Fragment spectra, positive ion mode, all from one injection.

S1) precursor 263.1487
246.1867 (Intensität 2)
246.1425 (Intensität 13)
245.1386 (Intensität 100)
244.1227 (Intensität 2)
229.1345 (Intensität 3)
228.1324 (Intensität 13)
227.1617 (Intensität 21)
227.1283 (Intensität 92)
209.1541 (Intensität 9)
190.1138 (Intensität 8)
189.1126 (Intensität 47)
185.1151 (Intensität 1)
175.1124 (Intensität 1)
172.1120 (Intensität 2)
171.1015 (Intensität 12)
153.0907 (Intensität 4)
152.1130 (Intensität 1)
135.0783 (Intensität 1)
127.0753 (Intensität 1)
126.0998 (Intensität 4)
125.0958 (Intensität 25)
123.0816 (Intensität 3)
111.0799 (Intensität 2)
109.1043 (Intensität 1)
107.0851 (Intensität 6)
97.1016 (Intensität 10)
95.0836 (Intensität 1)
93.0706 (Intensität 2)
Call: Composition C12H23O6+; not identified further. Class: Hydroxy acids and derivatives. Retention 3.1 min.

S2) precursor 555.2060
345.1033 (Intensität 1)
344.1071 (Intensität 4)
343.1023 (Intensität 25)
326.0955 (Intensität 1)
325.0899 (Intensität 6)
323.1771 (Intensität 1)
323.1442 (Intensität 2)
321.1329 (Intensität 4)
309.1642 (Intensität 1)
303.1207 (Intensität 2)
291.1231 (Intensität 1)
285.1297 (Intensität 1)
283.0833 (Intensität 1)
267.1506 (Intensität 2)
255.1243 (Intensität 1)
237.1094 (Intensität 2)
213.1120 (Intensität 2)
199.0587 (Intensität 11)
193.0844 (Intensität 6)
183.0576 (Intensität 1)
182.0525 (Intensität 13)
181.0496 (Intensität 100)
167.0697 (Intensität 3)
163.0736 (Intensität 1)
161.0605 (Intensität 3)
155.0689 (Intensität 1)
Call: Likely formula C26H34O13 ([M+H]+, ion C26H35O13+). Class: Tannins. Retention 3.1 min.
Chance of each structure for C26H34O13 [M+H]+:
  COc1cc(C(=O)OCC2OC(Oc3c(OC)cc(CCCO)cc3OC)C(O)C(O)C2O)cc(OC)c1O (in silico), p=0.12
  other, p=0.88

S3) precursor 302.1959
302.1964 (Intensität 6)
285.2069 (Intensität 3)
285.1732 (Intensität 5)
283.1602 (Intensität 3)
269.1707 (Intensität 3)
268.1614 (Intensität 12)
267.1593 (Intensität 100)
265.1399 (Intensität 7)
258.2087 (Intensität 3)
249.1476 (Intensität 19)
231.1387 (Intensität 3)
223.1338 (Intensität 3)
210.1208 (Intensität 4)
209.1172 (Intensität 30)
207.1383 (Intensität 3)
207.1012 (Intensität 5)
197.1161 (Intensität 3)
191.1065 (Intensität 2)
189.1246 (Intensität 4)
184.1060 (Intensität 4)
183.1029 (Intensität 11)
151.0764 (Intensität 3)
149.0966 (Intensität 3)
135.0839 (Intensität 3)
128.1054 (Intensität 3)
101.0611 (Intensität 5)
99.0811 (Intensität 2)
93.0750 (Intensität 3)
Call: Likely formula C15H24O5 ([M+NH4]+, ion C15H28NO5+). Retention 3.2 min.

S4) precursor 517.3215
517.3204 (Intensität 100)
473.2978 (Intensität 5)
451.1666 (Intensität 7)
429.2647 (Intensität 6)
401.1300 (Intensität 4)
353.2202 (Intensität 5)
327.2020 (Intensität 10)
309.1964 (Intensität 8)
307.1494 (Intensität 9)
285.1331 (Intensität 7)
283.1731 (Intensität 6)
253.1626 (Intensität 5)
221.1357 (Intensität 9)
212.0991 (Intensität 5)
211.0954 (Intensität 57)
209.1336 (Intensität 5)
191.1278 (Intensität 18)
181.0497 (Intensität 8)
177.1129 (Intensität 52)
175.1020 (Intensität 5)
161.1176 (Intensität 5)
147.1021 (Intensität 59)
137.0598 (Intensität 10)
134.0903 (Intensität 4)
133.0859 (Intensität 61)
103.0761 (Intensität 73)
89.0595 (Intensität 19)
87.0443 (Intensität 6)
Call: Likely formula C23H48O12 ([M+H]+, ion C23H49O12+). Class: Organooxygen compounds. Retention 3.2 min.
Chance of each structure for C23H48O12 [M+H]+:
  COCCOCCOCCOCCOCCOCCOCCOCCOCCOCCOCCO, p=0.52
  CC(O)COCCOCCOCCOCCOCCOCCOCCOCCOCCOCCO, p=0.04
  other, p=0.44

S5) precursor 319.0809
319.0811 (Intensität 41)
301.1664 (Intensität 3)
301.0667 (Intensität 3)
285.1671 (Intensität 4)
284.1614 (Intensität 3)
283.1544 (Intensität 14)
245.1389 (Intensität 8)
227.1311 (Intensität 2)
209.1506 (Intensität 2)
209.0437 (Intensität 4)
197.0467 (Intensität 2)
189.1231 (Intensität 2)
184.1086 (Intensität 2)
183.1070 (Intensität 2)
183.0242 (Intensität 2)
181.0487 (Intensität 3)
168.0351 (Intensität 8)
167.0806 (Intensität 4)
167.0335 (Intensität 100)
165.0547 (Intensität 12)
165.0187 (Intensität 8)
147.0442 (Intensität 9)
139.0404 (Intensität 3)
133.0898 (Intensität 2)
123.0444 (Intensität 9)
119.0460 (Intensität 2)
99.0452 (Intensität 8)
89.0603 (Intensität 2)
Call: Likely formula C16H14O7 ([M+H]+, ion C16H15O7+). Class: Flavonoids. Retention 3.2 min.
Chance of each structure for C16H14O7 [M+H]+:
  O=Cc1c(O)cc(O)c2c1OC(c1ccc(O)c(O)c1)C(O)C2, p=0.09
  O=Cc1c(O)cc2c(c1O)CC(O)C(c1ccc(O)c(O)c1)O2, p=0.08
  other, p=0.83

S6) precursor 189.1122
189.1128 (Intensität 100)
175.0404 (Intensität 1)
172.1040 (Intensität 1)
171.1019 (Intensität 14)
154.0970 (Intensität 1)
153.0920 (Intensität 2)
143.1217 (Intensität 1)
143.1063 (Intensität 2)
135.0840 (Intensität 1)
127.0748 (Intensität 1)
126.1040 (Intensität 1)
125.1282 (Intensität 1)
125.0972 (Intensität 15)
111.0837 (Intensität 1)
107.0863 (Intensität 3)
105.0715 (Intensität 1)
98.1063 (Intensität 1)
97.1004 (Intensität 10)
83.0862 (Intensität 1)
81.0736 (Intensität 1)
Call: Azelaic acid, C9H16O4, [M+H]+, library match (level 2). SMILES O=C(O)CCCCCCCC(=O)O Stereochemistry is not determined. (Lipids and lipid-like molecules > Fatty Acyls). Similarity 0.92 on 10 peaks. Retention 3.2 min.

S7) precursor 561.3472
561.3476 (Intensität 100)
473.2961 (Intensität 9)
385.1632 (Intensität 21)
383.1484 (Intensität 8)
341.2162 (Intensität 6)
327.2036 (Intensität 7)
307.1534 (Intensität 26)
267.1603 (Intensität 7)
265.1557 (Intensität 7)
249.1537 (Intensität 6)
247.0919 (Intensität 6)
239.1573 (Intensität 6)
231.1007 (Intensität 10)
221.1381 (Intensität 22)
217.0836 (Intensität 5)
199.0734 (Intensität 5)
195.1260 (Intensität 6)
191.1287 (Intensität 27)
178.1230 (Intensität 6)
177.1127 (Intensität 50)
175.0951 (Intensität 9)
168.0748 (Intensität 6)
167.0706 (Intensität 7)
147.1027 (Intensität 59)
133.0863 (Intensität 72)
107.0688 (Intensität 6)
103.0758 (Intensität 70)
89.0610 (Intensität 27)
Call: Likely formula C25H52O13 ([M+H]+, ion C25H53O13+). Class: Organooxygen compounds. Retention 3.3 min.
Chance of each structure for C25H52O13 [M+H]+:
  COCCOCCOCCOCCOCCOCCOCCOCCOCCOCCOCCOCCO, p=0.30
  other, p=0.70

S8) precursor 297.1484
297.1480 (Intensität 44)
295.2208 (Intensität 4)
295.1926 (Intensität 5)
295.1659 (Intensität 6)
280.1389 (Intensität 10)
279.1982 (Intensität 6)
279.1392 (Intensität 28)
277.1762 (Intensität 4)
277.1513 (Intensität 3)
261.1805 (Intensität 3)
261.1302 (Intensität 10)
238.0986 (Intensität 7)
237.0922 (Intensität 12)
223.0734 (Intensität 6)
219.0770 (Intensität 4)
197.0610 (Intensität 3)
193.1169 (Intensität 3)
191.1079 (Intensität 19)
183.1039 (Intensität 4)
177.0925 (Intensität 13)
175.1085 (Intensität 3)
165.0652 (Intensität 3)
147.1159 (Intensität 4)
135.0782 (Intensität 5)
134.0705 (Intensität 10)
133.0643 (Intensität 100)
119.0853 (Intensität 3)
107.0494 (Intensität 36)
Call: Fragments: 279.1392 C19H19O2+, 237.0922 C16H13O2+, 191.1079 C12H15O2+, 177.0925 C11H13O2+, 133.0643 C9H9O+, 107.0494 C7H7O+. Composition C19H21O3+; not identified further. Retention 3.4 min.

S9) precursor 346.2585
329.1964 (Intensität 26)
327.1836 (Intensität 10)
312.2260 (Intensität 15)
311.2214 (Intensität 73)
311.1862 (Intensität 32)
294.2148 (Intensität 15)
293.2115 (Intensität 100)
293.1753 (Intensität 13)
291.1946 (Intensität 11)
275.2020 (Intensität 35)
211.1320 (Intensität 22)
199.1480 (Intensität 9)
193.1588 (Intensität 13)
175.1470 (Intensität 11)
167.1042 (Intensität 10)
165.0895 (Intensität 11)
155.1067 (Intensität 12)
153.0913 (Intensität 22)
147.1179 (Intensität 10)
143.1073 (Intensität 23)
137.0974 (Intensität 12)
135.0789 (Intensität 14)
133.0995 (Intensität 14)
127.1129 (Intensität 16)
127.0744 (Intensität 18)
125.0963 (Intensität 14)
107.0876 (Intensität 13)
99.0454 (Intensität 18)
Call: Main product ions: 311.2214 C18H31O4+, 293.2115 C18H29O3+, 275.2020 C18H27O2+. Composition C18H36NO5+; not identified further. Retention 3.5 min.

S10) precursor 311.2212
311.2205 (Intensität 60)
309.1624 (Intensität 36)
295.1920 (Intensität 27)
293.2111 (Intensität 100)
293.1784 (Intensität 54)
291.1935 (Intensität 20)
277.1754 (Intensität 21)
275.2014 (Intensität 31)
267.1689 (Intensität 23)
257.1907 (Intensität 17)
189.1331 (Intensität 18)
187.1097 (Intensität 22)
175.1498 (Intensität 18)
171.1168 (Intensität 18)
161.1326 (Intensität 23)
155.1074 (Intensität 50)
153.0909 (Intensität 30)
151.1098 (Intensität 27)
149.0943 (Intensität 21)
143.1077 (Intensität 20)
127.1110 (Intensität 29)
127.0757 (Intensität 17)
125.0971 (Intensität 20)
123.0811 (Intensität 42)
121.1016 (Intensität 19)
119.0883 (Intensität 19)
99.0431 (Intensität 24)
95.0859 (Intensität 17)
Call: Peaks explained: 293.2111 C18H29O3+, 155.1074 C9H15O2+, 123.0811 C8H11O+. Composition C18H31O4+; not identified further. Retention 3.5 min.

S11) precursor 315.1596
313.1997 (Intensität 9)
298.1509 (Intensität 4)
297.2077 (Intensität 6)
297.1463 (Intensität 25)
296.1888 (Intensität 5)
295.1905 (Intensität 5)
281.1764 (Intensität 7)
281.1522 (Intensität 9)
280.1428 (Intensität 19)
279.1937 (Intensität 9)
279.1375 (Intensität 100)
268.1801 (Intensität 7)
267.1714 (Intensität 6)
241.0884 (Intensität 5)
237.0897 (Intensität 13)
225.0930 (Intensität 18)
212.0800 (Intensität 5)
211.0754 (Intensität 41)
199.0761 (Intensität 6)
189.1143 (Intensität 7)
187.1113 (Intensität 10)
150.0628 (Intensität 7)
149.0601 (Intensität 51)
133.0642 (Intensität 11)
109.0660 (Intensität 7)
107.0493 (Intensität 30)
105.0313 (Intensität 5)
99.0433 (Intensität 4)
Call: Composition C19H23O4+; not identified further. Retention 3.6 min.

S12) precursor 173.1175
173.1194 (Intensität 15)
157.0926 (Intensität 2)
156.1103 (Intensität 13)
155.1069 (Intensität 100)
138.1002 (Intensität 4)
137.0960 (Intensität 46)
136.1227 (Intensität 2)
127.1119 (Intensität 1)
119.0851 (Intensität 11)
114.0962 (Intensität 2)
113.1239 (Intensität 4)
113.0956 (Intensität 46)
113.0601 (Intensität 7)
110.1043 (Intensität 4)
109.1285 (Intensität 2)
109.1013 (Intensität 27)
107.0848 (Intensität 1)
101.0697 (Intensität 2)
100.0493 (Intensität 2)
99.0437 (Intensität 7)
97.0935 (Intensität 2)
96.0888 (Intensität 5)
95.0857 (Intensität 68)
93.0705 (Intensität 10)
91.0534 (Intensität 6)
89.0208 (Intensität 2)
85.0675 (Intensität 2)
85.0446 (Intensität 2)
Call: Peaks explained: 155.1069 C9H15O2+, 95.0857 C7H11+. Likely formula C9H16O3 ([M+H]+, ion C9H17O3+). Retention 3.7 min.
Chance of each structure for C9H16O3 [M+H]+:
  4-oxononanoic acid, CCCCCC(=O)CCC(=O)O, p=0.20
  6-(2-hydroxybutyl)oxan-2-one, CCC(O)CC1CCCC(=O)O1, p=0.06
  other, p=0.74

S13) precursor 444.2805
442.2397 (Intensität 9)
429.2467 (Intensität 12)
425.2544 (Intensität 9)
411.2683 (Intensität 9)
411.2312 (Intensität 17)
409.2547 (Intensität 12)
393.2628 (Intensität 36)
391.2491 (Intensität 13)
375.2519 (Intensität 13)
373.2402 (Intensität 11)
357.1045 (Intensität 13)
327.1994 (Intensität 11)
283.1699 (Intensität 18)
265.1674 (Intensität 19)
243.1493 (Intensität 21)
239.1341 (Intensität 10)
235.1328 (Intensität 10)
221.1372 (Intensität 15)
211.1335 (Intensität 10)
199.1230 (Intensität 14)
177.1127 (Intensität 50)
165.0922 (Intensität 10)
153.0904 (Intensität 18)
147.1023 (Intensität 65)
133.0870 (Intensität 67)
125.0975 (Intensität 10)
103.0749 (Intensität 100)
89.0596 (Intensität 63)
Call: Composition C19H42NO10+; not identified further. Retention 3.7 min.

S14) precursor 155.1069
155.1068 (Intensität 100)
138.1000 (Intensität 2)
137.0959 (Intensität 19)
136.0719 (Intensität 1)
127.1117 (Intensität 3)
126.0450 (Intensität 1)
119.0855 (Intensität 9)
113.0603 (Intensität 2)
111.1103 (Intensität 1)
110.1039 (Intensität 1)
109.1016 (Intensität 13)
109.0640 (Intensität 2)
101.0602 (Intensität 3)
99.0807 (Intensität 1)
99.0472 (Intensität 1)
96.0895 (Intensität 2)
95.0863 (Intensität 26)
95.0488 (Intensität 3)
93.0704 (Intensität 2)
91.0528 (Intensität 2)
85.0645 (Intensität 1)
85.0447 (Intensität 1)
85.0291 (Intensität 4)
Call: Composition C9H15O2+; not identified further. Retention 3.7 min.

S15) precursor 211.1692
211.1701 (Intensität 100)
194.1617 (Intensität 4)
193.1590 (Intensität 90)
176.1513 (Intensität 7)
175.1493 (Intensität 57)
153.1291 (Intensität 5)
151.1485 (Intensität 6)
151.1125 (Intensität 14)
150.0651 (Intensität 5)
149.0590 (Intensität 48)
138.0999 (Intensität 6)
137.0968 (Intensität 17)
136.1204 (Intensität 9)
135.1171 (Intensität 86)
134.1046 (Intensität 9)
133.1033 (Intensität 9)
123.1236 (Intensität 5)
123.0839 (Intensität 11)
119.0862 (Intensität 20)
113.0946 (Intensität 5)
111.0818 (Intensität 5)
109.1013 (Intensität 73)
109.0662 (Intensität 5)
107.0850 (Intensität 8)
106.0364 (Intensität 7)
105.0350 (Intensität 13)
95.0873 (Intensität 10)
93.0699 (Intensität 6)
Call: Composition C13H23O2+; not identified further. Retention 3.7 min.

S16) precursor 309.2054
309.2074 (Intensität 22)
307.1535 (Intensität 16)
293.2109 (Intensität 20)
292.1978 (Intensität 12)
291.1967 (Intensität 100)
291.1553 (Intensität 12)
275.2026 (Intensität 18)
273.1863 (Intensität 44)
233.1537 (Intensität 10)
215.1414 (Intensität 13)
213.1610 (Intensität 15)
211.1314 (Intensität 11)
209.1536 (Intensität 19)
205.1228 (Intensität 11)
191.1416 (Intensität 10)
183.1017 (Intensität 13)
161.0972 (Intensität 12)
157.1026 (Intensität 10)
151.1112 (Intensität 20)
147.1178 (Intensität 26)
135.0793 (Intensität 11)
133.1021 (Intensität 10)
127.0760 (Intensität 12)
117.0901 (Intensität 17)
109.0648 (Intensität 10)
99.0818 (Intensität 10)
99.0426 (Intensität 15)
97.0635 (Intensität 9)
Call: Composition C18H29O4+; not identified further. Retention 3.7 min.

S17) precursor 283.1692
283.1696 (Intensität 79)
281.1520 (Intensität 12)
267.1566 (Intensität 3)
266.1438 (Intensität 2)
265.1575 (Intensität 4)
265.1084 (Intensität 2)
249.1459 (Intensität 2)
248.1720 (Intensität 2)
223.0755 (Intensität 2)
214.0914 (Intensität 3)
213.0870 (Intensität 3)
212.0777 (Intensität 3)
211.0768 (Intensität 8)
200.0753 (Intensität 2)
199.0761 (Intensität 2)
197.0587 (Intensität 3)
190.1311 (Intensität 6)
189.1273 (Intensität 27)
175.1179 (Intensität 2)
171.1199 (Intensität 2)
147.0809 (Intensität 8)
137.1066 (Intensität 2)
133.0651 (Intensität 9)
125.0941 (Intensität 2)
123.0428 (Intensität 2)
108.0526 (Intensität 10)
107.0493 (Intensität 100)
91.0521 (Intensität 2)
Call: Composition C19H23O2+; not identified further. Possibly formed in the source. Retention 3.8 min.

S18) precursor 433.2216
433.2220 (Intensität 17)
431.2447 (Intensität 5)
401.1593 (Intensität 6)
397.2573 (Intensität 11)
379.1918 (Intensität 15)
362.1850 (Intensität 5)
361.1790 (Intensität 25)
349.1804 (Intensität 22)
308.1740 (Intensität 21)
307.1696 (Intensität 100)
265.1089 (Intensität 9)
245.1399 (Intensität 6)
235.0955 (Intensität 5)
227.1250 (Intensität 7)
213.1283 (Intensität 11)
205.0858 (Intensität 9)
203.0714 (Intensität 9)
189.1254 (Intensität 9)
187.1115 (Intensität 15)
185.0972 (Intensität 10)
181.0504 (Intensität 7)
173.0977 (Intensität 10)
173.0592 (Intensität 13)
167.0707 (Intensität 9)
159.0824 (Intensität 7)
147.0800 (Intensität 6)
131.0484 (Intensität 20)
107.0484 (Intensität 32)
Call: Assigned ions: 307.1696 C21H23O2+, 107.0484 C7H7O+. Likely formula C24H32O7 ([M+H]+, ion C24H33O7+). Retention 3.8 min.

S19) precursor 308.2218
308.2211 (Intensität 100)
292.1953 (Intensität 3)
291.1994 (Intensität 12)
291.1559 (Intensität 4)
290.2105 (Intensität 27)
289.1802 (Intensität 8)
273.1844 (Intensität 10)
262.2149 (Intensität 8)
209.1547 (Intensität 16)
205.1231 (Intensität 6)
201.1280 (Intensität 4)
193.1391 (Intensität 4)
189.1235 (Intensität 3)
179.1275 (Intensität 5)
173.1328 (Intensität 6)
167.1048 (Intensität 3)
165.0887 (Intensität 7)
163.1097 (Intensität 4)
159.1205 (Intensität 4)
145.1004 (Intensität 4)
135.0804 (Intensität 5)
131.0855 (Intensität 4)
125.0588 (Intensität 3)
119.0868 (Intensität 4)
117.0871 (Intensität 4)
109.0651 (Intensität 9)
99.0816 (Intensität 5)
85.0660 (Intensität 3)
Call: Fragments: 290.2105 C18H28NO2+, 209.1547 C13H21O2+. Composition C18H30NO3+; not identified further. Retention 3.9 min.

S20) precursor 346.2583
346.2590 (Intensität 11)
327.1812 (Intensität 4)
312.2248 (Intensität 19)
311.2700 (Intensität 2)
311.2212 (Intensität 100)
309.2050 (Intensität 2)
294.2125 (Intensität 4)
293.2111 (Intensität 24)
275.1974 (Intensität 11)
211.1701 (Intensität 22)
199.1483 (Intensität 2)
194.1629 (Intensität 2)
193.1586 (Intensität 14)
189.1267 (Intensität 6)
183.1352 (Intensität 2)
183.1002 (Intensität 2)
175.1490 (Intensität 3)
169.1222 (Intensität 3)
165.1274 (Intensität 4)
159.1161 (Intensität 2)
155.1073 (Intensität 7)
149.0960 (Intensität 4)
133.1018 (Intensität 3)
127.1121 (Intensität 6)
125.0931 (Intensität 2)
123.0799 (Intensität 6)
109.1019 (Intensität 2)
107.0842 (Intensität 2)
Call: Likely formula C18H32O5 ([M+NH4]+, ion C18H36NO5+). Retention 3.9 min.

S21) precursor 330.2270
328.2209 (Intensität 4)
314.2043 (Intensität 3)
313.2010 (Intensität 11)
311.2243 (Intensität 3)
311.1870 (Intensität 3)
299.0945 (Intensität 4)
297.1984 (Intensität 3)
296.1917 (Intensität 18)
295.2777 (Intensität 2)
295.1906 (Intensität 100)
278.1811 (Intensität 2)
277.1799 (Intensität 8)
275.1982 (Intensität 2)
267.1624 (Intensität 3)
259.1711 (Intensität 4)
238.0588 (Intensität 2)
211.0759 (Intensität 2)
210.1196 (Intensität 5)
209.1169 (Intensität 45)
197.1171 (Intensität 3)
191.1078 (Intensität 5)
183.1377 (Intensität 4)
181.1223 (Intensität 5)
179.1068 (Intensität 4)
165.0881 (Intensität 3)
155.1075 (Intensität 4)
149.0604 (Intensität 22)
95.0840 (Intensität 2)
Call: Peaks explained: 313.2010 C17H29O5+, 295.1906 C17H27O4+, 149.0604 C9H9O2+. Likely formula C17H28O5 ([M+NH4]+, ion C17H32NO5+). Retention 4.0 min.

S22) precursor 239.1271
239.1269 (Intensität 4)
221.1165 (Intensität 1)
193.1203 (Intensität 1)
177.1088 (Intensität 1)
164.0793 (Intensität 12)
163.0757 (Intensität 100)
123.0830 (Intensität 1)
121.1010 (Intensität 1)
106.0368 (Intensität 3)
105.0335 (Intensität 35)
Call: Likely formula C13H18O4 ([M+H]+, ion C13H19O4+). Class: Benzene and substituted derivatives. Retention 4.1 min.
Chance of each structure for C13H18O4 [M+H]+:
  1-(2-hydroxypropoxy)propan-2-yl benzoate, CC(O)COCC(C)OC(=O)c1ccccc1, p=0.30
  3-(3-hydroxypropoxy)propyl benzoate, O=C(OCCCOCCCO)c1ccccc1, p=0.12
  2-(2-hydroxypropoxy)propyl benzoate, CC(O)COC(C)COC(=O)c1ccccc1, p=0.06
  1-(1-hydroxypropan-2-yloxy)propan-2-yl benzoate, CC(CO)OCC(C)OC(=O)c1ccccc1, p=0.06
  2-(1-hydroxypropan-2-yloxy)propyl benzoate, CC(CO)OC(C)COC(=O)c1ccccc1, p=0.03
  other, p=0.43

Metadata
Study organism: Homo sapiens
Instrument: maXis
Preparation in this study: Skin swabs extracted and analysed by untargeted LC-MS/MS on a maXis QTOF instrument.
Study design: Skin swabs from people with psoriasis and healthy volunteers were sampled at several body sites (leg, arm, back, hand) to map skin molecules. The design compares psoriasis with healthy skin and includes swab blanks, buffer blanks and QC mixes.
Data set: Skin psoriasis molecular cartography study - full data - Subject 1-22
Tags: Skin, Psoriasis
